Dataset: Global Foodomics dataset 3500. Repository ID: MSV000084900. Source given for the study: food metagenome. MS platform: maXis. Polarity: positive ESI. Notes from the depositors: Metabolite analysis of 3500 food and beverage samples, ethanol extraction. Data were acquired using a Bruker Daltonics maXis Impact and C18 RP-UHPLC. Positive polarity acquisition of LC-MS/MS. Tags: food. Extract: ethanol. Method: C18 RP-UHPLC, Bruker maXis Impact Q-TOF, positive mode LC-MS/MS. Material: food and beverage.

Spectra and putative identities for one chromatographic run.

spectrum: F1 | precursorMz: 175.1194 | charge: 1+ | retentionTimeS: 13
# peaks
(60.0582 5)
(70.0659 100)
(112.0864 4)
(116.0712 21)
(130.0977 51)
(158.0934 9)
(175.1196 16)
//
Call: [M+H]+ of Arginine (C6H14N4O2); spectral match. N=C(N)NCCCC(N)C(=O)O.
Peak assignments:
- 70.0659 C4H8N+
- 112.0864 C5H10N3+
- 116.0712 C5H10NO2+ (piece *CCCC(N)C(=O)O)
- 130.0977 C5H12N3O+
- 158.0934 C6H12N3O2+
- 175.1196 C6H15N4O2+ precursor

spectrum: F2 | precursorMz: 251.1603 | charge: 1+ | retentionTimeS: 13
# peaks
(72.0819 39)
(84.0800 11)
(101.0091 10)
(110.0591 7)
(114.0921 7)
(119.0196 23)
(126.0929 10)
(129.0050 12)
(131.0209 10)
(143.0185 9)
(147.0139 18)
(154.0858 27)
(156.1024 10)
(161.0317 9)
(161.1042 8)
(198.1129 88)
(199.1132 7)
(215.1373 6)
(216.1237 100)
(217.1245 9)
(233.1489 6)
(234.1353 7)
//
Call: Ion C10H23N2O5+, likely [M+H]+ of C10H22N2O5; structure open. Estimated probability 0.94.
Chance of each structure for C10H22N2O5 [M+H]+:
- NCCCCNCC(=O)C(O)C(O)C(O)CO (in silico): 7%
- NCCCCNCC1(O)OCC(O)C(O)C1O (in silico): 4%
- NCCCCNCC1(O)OC(CO)C(O)C1O (in silico): 3%
- NCCCCNC(C=O)C(O)C(O)C(O)CO (in silico): 3%
- something else: 83%
Peak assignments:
- 72.0819 C4H10N+
- 114.0921 C6H12NO+
- 154.0858 C8H12NO2+
- 156.1024 C8H14NO2+
- 198.1129 C10H16NO3+
- 216.1237 C10H18NO4+
- 234.1353 C10H20NO5+

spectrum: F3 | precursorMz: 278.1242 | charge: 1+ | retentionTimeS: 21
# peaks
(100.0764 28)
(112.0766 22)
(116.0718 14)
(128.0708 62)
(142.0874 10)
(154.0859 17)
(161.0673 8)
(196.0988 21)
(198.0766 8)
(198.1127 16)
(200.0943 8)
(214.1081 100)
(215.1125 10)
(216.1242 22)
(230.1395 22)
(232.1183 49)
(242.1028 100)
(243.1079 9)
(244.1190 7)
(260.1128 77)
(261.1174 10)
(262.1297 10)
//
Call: Ion C11H20NO7+, likely [M+H]+ of C11H19NO7; structure open. Estimated probability 0.98.
Chance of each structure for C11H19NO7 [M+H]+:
- O=C(CN1CCCC1C(=O)O)C(O)C(O)C(O)CO: 25%
- O=C(O)C1CCCN1CC1(O)OCC(O)C(O)C1O: 12%
- N-(1-Deoxy-1-fructosyl)proline, O=C(O)C1CCCN1CC1(O)OC(CO)C(O)C1O: 7%
- O=C(O)C1CCCN1C1C(O)OC(CO)C(O)C1O: 5%
- something else: 51%
Peak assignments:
- 100.0764 C5H10NO+
- 112.0766 C6H10NO+
- 116.0718 C5H10NO2+
- 128.0708 C6H10NO2+
- 142.0874 C7H12NO2+
- 154.0859 C8H12NO2+
- 198.0766 C9H12NO4+
- 198.1127 C10H16NO3+
- 214.1081 C10H16NO4+
- 216.1242 C10H18NO4+
- 232.1183 C10H18NO5+
- 242.1028 C11H16NO5+
- 260.1128 C11H18NO6+

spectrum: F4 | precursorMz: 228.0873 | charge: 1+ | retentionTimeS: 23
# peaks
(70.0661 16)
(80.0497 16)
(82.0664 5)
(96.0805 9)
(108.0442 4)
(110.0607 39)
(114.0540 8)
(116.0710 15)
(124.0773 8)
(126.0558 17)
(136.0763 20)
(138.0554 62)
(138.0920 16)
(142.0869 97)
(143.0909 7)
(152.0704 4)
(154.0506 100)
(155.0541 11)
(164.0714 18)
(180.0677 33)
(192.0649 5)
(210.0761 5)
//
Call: Composition C10H14NO5+; not identified further. Estimated probability 0.99.
Peak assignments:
- 70.0661 C4H8N+
- 80.0497 C5H6N+
- 82.0664 C5H8N+
- 96.0805 C6H10N+
- 108.0442 C6H6NO+
- 110.0607 C6H8NO+
- 116.0710 C5H10NO2+
- 126.0558 C6H8NO2+
- 136.0763 C8H10NO+
- 138.0554 C7H8NO2+
- 138.0920 C8H12NO+
- 142.0869 C7H12NO2+
- 152.0704 C8H10NO2+
- 154.0506 C7H8NO3+
- 164.0714 C9H10NO2+
- 210.0761 C10H12NO4+

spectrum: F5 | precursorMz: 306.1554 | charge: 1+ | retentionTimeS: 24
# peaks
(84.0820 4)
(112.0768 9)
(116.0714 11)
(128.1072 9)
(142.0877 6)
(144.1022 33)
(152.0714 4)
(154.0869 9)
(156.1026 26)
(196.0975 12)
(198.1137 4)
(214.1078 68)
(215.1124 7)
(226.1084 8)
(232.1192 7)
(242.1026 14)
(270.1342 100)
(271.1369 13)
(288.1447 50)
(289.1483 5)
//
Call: Ion C13H24NO7+, likely [M+H]+ of C13H23NO7; structure open. Estimated probability 0.97.
Chance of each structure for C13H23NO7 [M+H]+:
- CCOC(=O)C1CCCN1CC(=O)C(O)C(O)C(O)CO (in silico): 15%
- CCOC(=O)C1CCCN1CC1(O)OC(CO)C(O)C1O (in silico): 3%
- CCOC(=O)C1CCCN1CC1(O)OCC(O)C(O)C1O (in silico): 3%
- something else: 79%
Peak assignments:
- 84.0820 C5H10N+
- 112.0768 C6H10NO+
- 116.0714 C5H10NO2+
- 128.1072 C7H14NO+
- 142.0877 C7H12NO2+
- 144.1022 C7H14NO2+
- 152.0714 C8H10NO2+
- 154.0869 C8H12NO2+
- 156.1026 C8H14NO2+
- 196.0975 C10H14NO3+
- 198.1137 C10H16NO3+
- 214.1078 C10H16NO4+
- 226.1084 C11H16NO4+
- 232.1192 C10H18NO5+
- 242.1026 C11H16NO5+
- 270.1342 C13H20NO5+
- 288.1447 C13H22NO6+

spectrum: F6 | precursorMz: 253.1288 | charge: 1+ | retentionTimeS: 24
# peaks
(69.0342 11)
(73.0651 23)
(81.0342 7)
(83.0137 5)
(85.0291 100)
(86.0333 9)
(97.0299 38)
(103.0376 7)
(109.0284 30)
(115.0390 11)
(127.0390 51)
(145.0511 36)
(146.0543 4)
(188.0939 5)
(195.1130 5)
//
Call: Ion C10H21O7+, likely [M+H]+ of C10H20O7; structure open. Estimated probability 0.95.
Peak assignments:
- 69.0342 C4H5O+
- 73.0651 C4H9O+
- 81.0342 C5H5O+
- 83.0137 C4H3O2+
- 85.0291 C4H5O2+
- 109.0284 C6H5O2+
- 115.0390 C5H7O3+
- 127.0390 C6H7O3+

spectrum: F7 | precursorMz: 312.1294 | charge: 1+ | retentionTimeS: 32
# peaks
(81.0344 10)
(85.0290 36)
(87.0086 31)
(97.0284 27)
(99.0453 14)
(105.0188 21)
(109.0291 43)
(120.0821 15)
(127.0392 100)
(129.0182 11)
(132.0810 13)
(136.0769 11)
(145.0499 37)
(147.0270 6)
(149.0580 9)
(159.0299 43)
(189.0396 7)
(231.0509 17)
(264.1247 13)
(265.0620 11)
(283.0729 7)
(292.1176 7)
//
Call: Ion C11H22NO9+, likely [M+NH4]+ of C11H18O9; structure open. Estimated probability 0.97.
Chance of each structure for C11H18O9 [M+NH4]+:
- CCOC1OC(COC(=O)CC(=O)O)C(O)C(O)C1O (in silico): 19%
- something else: 81%
Peak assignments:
- 81.0344 C5H5O+
- 85.0290 C4H5O2+
- 87.0086 C3H3O3+
- 97.0284 C5H5O2+
- 99.0453 C5H7O2+
- 105.0188 C3H5O4+
- 109.0291 C6H5O2+
- 127.0392 C6H7O3+
- 129.0182 C5H5O4+
- 145.0499 C6H9O4+
- 159.0299 C6H7O5+
- 231.0509 C9H11O7+

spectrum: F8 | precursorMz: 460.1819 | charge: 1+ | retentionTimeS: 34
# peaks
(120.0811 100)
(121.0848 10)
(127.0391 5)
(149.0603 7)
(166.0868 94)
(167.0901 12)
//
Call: Composition C20H30NO11+; not identified further. Estimated probability 1.00.
Peak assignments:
- 120.0811 C8H10N+
- 127.0391 C6H7O3+
- 149.0603 C9H9O2+
- 166.0868 C9H12NO2+

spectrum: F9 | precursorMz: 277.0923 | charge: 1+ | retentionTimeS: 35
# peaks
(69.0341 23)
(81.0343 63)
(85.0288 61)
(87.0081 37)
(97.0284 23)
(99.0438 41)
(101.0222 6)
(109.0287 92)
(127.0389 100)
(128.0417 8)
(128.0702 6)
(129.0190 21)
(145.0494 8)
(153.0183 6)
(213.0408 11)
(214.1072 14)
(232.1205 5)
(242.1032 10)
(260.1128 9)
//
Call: Composition C11H17O8+; not identified further. Estimated probability 0.98.
Peak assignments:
- 69.0341 C4H5O+
- 81.0343 C5H5O+
- 85.0288 C4H5O2+
- 87.0081 C3H3O3+
- 97.0284 C5H5O2+
- 99.0438 C5H7O2+
- 109.0287 C6H5O2+
- 127.0389 C6H7O3+
- 129.0190 C5H5O4+
- 145.0494 C6H9O4+
- 213.0408 C9H9O6+

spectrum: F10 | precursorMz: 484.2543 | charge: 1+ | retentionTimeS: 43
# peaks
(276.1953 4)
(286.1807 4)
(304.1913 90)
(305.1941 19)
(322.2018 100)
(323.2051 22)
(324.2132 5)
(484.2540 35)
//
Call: Ion C24H38NO9+, likely [M+H]+ of C24H37NO9; structure open. Estimated probability 0.90.
Peak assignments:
- 286.1807 C18H24NO2+
- 304.1913 C18H26NO3+
- 322.2018 C18H28NO4+
- 484.2540 C24H38NO9+ precursor

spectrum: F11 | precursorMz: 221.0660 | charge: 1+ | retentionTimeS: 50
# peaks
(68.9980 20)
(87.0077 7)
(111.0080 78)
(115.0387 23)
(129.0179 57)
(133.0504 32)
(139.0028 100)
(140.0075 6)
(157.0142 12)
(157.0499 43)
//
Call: Ion C8H13O7+, likely [M+H]+ of C8H12O7; structure open. Estimated probability 1.00.
Chance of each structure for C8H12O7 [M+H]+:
- 2-(2-ethoxy-2-oxoethyl)-2-hydroxybutanedioic acid, CCOC(=O)CC(O)(CC(=O)O)C(=O)O: 40%
- Citronensauredimethylester, COC(=O)CC(O)(CC(=O)OC)C(=O)O: 4%
- 3-ethoxycarbonyl-3-hydroxypentanedioic acid, CCOC(=O)C(O)(CC(=O)O)CC(=O)O: 3%
- something else: 53%
Peak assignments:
- 68.9980 C3HO2+
- 87.0077 C3H3O3+
- 111.0080 C5H3O3+
- 115.0387 C5H7O3+
- 129.0179 C5H5O4+
- 133.0504 C5H9O4+
- 157.0142 C6H5O5+
- 157.0499 C7H9O4+

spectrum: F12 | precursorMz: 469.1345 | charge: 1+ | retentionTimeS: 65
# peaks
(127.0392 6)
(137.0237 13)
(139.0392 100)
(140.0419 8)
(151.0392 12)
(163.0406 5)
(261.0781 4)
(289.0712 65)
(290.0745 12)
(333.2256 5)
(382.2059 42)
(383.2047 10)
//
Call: Ion C21H25O12+, likely [M+H]+ of C21H24O12; structure open. Estimated probability 0.96.
Chance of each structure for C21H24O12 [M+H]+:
- OCC1OC(OC2(O)Cc3c(O)cc(O)cc3OC2c2ccc(O)c(O)c2)C(O)C(O)C1O: 6%
- OCC1OC(OC2(c3ccc(O)c(O)c3)Oc3cc(O)cc(O)c3CC2O)C(O)C(O)C1O: 5%
- something else: 89%
Peak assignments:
- 127.0392 C6H7O3+
- 137.0237 C7H5O3+
- 139.0392 C7H7O3+
- 151.0392 C8H7O3+
- 261.0781 C14H13O5+
- 289.0712 C15H13O6+

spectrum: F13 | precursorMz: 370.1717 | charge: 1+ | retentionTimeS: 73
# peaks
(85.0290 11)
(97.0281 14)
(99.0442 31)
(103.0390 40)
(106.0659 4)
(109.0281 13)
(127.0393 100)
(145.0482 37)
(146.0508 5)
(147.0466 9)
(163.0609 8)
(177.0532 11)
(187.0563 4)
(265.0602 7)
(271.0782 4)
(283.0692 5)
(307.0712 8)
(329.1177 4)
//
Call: Ion C14H28NO10+, likely [M+NH4]+ of C14H24O10; structure open. Class: Saccharolipids. Estimated probability 0.96.
Chance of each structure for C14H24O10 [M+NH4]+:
- CCOC1OC(COC(=O)CC(C)(O)CC(=O)O)C(O)C(O)C1O: 23%
- CCOC1OC(CO)C(OC(=O)CC(C)(O)CC(=O)O)C(O)C1O: 7%
- something else: 70%
Peak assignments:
- 85.0290 C4H5O2+
- 97.0281 C5H5O2+
- 99.0442 C5H7O2+
- 103.0390 C4H7O3+
- 109.0281 C6H5O2+
- 127.0393 C6H7O3+
- 163.0609 C6H11O5+

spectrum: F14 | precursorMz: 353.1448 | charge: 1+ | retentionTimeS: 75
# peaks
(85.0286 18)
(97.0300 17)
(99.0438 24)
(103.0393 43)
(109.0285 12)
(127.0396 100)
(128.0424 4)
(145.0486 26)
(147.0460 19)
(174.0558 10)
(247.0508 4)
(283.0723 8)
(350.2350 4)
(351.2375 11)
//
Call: Composition C14H25O10+; not identified further. This ion alone may not settle the call. Estimated probability 0.91.
Peak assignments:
- 85.0286 C4H5O2+
- 99.0438 C5H7O2+
- 103.0393 C4H7O3+
- 109.0285 C6H5O2+
- 127.0396 C6H7O3+

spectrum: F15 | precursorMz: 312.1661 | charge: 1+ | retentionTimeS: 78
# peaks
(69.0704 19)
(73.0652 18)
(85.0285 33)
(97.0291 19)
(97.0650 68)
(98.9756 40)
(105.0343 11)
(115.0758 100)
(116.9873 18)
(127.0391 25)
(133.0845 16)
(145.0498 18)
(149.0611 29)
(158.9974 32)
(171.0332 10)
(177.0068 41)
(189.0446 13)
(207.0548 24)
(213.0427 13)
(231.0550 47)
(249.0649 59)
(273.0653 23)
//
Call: Ion C12H26NO8+, likely [M+NH4]+ of C12H22O8; structure open. Estimated probability 0.97.
Peak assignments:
- 69.0704 C5H9+
- 73.0652 C4H9O+
- 85.0285 C4H5O2+
- 97.0291 C5H5O2+
- 97.0650 C6H9O+
- 105.0343 C7H5O+
- 115.0758 C6H11O2+
- 127.0391 C6H7O3+
- 145.0498 C6H9O4+
- 149.0611 C9H9O2+

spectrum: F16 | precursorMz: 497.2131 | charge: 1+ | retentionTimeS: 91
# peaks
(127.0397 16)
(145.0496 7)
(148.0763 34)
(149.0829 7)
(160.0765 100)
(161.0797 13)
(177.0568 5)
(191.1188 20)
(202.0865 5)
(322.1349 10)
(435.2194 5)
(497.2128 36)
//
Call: Ion C23H33N2O10+, likely [M+H]+ of C23H32N2O10; structure open. Class: Saccharolipids. Estimated probability 0.98.
Chance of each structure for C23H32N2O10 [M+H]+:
- CNCCc1c[nH]c2ccc(OC3OC(COC(=O)CC(C)(O)CC(=O)O)C(O)C(O)C3O)cc12 (in silico): 18%
- something else: 82%
Peak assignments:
- 127.0397 C6H7O3+
- 145.0496 C6H9O4+
- 148.0763 C9H10NO+
- 160.0765 C10H10NO+
- 191.1188 C11H15N2O+
- 202.0865 C12H12NO2+
- 497.2128 C23H33N2O10+ precursor

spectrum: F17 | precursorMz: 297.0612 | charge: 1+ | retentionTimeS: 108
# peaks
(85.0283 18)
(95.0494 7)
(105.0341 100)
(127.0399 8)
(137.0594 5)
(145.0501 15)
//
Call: Formula only (level 4): C13H12O8, [M+H]+.
Peak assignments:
- 85.0283 C4H5O2+
- 95.0494 C6H7O+
- 105.0341 C7H5O+
- 127.0399 C6H7O3+
- 137.0594 C8H9O2+
- 145.0501 C6H9O4+

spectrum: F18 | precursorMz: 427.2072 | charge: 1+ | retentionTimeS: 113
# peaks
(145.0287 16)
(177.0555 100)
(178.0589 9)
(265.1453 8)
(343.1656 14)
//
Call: Ion C20H31N2O8+, likely [M+H]+ of C20H30N2O8; structure open. Estimated probability 0.94.
Chance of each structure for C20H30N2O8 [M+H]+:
- COc1cc(C=CC(=O)NCCCCNCC(=O)C(O)C(O)C(O)CO)ccc1O (in silico): 21%
- something else: 79%
Peak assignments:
- 145.0287 C9H5O2+
- 177.0555 C10H9O3+
- 265.1453 C15H21O4+
- 343.1656 C19H23N2O4+

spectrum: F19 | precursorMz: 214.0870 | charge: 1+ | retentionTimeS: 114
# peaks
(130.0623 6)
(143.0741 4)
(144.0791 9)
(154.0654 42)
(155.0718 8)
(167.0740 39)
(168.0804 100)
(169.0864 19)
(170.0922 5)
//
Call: Composition C13H12NO2+; not identified further. This ion alone may not settle the call. Estimated probability 0.98.
Peak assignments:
- 154.0654 C11H8N+
- 167.0740 C12H9N+•
- 168.0804 C12H10N+

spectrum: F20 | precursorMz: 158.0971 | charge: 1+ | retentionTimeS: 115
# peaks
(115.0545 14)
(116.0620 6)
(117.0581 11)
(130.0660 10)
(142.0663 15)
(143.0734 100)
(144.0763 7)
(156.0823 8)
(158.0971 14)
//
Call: Composition C11H12N+; not identified further. Possibly formed in the source. Estimated probability 1.00.
Peak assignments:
- 115.0545 C9H7+
- 117.0581 C8H7N+•
- 130.0660 C9H8N+
- 142.0663 C10H8N+
- 143.0734 C10H9N+•
- 158.0971 C11H12N+ precursor
